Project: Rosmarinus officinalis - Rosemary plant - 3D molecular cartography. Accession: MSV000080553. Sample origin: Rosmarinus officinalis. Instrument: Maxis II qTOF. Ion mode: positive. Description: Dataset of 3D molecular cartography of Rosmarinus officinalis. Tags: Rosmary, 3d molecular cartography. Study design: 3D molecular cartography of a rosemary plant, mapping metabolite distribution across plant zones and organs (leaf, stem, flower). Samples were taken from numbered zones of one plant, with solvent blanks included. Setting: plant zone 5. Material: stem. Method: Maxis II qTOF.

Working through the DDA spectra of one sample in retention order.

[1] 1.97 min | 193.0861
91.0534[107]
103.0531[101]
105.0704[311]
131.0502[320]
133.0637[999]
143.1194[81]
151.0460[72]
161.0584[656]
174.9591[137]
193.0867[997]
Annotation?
The ion is C11H13O3+. Likely class: Phenols.
Annotated peaks: 91.0534 = C7H7+ | 103.0531 = C8H7+ | 105.0704 = C8H9+ | 133.0637 = C9H9O+ | 161.0584 = C10H9O2+ | 193.0867 = C11H13O3+ (precursor)

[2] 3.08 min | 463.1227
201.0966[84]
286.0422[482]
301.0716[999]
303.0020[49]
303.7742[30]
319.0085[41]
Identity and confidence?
The ion is C22H23O11+. Likely class: Flavonoids. May be an in-source fragment.
Annotated peaks: 301.0716 = C16H13O6+

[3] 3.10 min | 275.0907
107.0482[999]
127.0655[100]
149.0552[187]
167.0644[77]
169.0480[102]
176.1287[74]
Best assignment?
Best structure, with high confidence: phloretin, O=C(CCc1ccc(O)cc1)c1c(O)cc(O)cc1O (C15H14O5, [M+H]+).
Annotated peaks: 107.0482 = C7H7O+ hydroxybenzyl | 169.0480 = C8H9O4+
Ranked candidates for C15H14O5 [M+H]+: phloretin, O=C(CCc1ccc(O)cc1)c1c(O)cc(O)cc1O: 0.92 | none of these: 0.08

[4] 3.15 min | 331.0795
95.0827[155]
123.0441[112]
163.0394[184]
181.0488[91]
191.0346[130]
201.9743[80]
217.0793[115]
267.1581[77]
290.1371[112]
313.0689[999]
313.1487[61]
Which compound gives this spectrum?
The ion is C17H15O7+.
Annotated peaks: 123.0441 = C7H7O2+ | 163.0394 = C9H7O3+ | 181.0488 = C9H9O4+ | 191.0346 = C10H7O4+ | 313.0689 = C17H13O6+

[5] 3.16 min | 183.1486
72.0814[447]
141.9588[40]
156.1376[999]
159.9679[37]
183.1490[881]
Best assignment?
Likely formula C10H18N2O ([M+H]+, ion C10H19N2O+).
Annotated peaks: 72.0814 = C4H10N+ | 156.1376 = C9H18NO+ | 183.1490 = C10H19N2O+ (precursor)

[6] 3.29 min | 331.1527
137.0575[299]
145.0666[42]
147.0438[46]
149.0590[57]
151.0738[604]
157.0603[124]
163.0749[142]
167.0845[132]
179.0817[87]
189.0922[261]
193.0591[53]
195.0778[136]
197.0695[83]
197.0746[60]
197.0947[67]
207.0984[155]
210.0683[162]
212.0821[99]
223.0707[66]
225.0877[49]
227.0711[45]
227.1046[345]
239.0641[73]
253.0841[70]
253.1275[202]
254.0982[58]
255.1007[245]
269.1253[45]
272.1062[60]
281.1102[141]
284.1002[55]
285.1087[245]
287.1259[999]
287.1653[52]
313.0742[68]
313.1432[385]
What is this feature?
The ion is C19H23O5+.
Annotated peaks: 147.0438 = C9H7O2+ | 149.0590 = C9H9O2+ | 151.0738 = C9H11O2+ | 163.0749 = C10H11O2+ | 167.0845 = C13H11+ | 197.0947 = C14H13O+ | 210.0683 = C14H10O2+• | 227.0711 = C14H11O3+ | 227.1046 = C15H15O2+ | 253.0841 = C16H13O3+ | 255.1007 = C16H15O3+ | 287.1259 = C17H19O4+ | 287.1653 = C18H23O3+ | 313.1432 = C19H21O4+
Ranked candidates for C19H22O5 [M+H]+: Tetrahydrosappanone A Trimethyl Ether, COc1ccc2c(c1)OCC(Cc1ccc(OC)c(OC)c1)C2O: 0.08 | COc1cc(C2Cc3cc(CCCO)cc(OC)c3O2)ccc1O (in silico): 0.07 | Fragransol B, COc1cc(C2Oc3c(OC)cc(CCO)cc3C2C)ccc1O: 0.04 | none of these: 0.81

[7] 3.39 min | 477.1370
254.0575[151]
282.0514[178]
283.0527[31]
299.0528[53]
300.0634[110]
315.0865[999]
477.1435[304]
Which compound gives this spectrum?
linaroside, COc1ccc(-c2cc(=O)c3c(O)c(OC)c(OC4OC(CO)C(O)C(O)C4O)cc3o2)cc1 or a close isomer (C23H24O11, [M+H]+). Likely class: Flavonoids.
Annotated peaks: 254.0575 = C15H10O4+• | 282.0514 = C16H10O5+• | 299.0528 = C16H11O6+ | 300.0634 = C16H12O6+• | 315.0865 = C17H15O6+ | 477.1435 = C23H25O11+ (precursor)

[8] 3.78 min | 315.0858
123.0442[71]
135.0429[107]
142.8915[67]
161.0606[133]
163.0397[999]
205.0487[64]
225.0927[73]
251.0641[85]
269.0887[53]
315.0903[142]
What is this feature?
Likely formula C17H14O6 ([M+H]+, ion C17H15O6+).
Annotated peaks: 123.0442 = C7H7O2+ | 135.0429 = C8H7O2+ | 161.0606 = C10H9O2+ | 163.0397 = C9H7O3+ | 205.0487 = C11H9O4+
Ranked candidates for C17H14O6 [M+H]+: 3,4-Dihydroxycinnamoyl-(Z)-2-(3,4-dihydroxyphenyl)ethenol, O=C(C=Cc1ccc(O)c(O)c1)OC=Cc1ccc(O)c(O)c1: 0.07 | salvianolic acid F, O=C(O)C=Cc1ccc(O)c(O)c1C=Cc1ccc(O)c(O)c1: 0.04 | none of these: 0.89

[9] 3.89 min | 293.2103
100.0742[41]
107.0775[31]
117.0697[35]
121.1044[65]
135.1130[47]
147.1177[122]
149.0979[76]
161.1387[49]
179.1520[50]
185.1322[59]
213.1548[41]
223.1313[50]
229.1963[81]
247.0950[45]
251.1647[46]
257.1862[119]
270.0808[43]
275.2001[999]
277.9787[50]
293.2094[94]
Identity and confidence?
Likely formula C18H28O3 ([M+H]+, ion C18H29O3+).
Annotated peaks: 147.1177 = C11H15+ | 223.1313 = C13H19O3+ | 229.1963 = C17H25+ | 251.1647 = C15H23O3+ | 275.2001 = C18H27O2+ | 293.2094 = C18H29O3+ (precursor)

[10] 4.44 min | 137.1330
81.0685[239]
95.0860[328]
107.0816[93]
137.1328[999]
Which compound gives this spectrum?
The ion is C10H17+.
Annotated peaks: 81.0685 = C6H9+ | 95.0860 = C7H11+ | 137.1328 = C10H17+ (precursor)

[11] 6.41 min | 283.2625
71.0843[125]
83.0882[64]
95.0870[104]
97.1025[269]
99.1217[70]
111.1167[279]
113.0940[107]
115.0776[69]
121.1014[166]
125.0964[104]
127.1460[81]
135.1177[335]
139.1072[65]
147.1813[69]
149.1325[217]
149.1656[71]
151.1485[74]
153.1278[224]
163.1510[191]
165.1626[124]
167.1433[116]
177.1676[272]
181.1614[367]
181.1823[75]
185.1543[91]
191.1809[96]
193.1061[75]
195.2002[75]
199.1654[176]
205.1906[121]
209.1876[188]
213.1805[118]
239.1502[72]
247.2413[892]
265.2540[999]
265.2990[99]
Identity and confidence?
The ion is C18H35O2+.
Annotated peaks: 71.0843 = C5H11+ | 111.1167 = C8H15+ | 121.1014 = C9H13+ | 125.0964 = C8H13O+ | 135.1177 = C10H15+ | 149.1325 = C11H17+ | 151.1485 = C11H19+ | 153.1278 = C10H17O+ | 165.1626 = C12H21+ | 167.1433 = C11H19O+ | 185.1543 = C11H21O2+ | 247.2413 = C18H31+ | 265.2540 = C18H33O+

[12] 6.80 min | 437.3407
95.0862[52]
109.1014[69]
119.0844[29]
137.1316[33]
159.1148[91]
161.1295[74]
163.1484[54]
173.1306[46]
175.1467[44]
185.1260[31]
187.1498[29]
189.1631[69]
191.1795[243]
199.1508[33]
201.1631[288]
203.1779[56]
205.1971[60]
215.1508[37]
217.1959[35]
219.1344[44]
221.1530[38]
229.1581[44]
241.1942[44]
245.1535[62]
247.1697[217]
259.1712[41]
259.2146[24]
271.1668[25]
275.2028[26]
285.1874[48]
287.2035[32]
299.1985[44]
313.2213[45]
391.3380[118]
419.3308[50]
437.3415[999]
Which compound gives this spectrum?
The ion is C30H45O2+. Likely class: Prenol lipids.
Annotated peaks: 95.0862 = C7H11+ | 109.1014 = C8H13+ | 119.0844 = C9H11+ | 137.1316 = C10H17+ | 163.1484 = C12H19+ | 175.1467 = C13H19+ | 189.1631 = C14H21+ | 191.1795 = C14H23+ | 201.1631 = C15H21+ | 203.1779 = C15H23+ | 217.1959 = C16H25+ | 221.1530 = C14H21O2+ | 229.1581 = C16H21O+ | 241.1942 = C18H25+ | 245.1535 = C16H21O2+ | 247.1697 = C16H23O2+ | 271.1668 = C18H23O2+ | 299.1985 = C20H27O2+ | 391.3380 = C29H43+ | 419.3308 = C30H43O+ | 437.3415 = C30H45O2+ (precursor)

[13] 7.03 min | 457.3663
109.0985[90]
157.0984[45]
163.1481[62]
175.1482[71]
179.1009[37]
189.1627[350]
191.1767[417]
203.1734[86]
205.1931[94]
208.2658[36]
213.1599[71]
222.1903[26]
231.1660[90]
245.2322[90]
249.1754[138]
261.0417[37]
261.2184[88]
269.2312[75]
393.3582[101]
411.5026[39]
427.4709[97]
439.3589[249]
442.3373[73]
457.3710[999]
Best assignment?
No annotation.

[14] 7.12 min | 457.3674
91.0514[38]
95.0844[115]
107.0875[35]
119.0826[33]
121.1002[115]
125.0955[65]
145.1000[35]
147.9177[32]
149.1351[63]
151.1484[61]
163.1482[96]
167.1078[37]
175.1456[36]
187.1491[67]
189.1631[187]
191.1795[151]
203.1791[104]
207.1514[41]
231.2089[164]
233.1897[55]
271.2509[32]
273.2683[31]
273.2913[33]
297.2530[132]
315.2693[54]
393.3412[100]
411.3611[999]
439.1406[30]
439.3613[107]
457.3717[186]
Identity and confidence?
Likely formula C30H48O3 ([M+H]+, ion C30H49O3+). Likely class: Prenol lipids.
Annotated peaks: 95.0844 = C7H11+ | 121.1002 = C9H13+ | 125.0955 = C8H13O+ | 151.1484 = C11H19+ | 163.1482 = C12H19+ | 187.1491 = C14H19+ | 189.1631 = C14H21+ | 191.1795 = C14H23+ | 203.1791 = C15H23+ | 231.2089 = C17H27+ | 233.1897 = C16H25O+ | 315.2693 = C22H35O+ | 411.3611 = C29H47O+ | 457.3717 = C30H49O3+ (precursor)
Ranked candidates for C30H48O3 [M+H]+: Ursolic acid, CC1CCC2(C(=O)O)CCC3(C)C(=CCC4C5(C)CCC(O)C(C)(C)C5CCC43C)C2C1C: 0.14 | CC(C)C1CCC2(C(=O)O)CCC3(C)C(CCC4C5(C)CCC(=O)C(C)(C)C5CCC43C)C12: 0.11 | Oleanolic acid, CC1(C)CCC2(C(=O)O)CCC3(C)C(=CCC4C5(C)CCC(O)C(C)(C)C5CCC43C)C2C1: 0.08 | Bacosine, C=C(C)C1CCC2(C)CCC3(C(=O)O)C(CCC4C5(C)CCC(O)C(C)(C)C5CCC43C)C12: 0.04 | 28-oxoallobetulin, CC1(C)CCC23CCC4(C)C(CCC5C6(C)CCC(O)C(C)(C)C6CCC54C)C2C1OC3=O: 0.04 | none of these: 0.59

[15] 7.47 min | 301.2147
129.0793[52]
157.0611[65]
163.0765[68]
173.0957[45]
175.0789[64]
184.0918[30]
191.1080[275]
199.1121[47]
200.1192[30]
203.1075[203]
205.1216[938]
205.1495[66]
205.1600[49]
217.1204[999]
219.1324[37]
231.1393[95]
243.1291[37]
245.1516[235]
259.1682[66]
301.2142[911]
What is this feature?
The ion is C20H29O2+. Likely class: Prenol lipids.
Annotated peaks: 173.0957 = C12H13O+ | 199.1121 = C14H15O+ | 203.1075 = C13H15O2+ | 205.1216 = C13H17O2+ | 217.1204 = C14H17O2+ | 231.1393 = C15H19O2+ | 245.1516 = C16H21O2+ | 259.1682 = C17H23O2+ | 301.2142 = C20H29O2+ (precursor)
Ranked candidates for C20H28O2 [M+H]+: Sugiol, CC(C)c1cc2c(cc1O)C1(C)CCCC(C)(C)C1CC2=O: 0.06 | CC(C)c1cc2c3c(c1O)OC1CCC(C)(C)C(CC2)C31C: 0.04 | none of these: 0.90

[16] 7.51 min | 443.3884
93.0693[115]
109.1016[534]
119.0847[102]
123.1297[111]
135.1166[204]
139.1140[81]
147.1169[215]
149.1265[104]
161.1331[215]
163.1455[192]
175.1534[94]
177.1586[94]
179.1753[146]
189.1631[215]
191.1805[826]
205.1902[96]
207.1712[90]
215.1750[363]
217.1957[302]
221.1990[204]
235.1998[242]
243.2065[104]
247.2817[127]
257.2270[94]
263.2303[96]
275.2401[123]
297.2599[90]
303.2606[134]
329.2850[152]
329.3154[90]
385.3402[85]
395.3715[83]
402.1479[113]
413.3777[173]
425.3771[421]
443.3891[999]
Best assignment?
The ion is C30H51O2+. Likely class: Prenol lipids.
Annotated peaks: 93.0693 = C7H9+ | 109.1016 = C8H13+ | 119.0847 = C9H11+ | 135.1166 = C10H15+ | 147.1169 = C11H15+ | 161.1331 = C12H17+ | 189.1631 = C14H21+ | 191.1805 = C14H23+ | 217.1957 = C16H25+ | 257.2270 = C19H29+ | 329.2850 = C23H37O+ | 413.3777 = C29H49O+ | 425.3771 = C30H49O+ | 443.3891 = C30H51O2+ (precursor)

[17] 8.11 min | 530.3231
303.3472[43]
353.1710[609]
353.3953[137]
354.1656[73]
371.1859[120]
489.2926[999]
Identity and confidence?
Not annotated.

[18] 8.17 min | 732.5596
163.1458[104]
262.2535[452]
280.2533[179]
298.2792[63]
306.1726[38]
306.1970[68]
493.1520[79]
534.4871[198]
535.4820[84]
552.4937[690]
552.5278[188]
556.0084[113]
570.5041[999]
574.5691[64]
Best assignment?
Likely formula C40H77NO10 ([M+H]+, ion C40H78NO10+). Likely class: Sphingolipids.
Annotated peaks: 262.2535 = C18H32N+ | 534.4871 = C34H64NO3+ | 552.4937 = C34H66NO4+ | 552.5278 = C39H68O+• | 570.5041 = C34H68NO5+
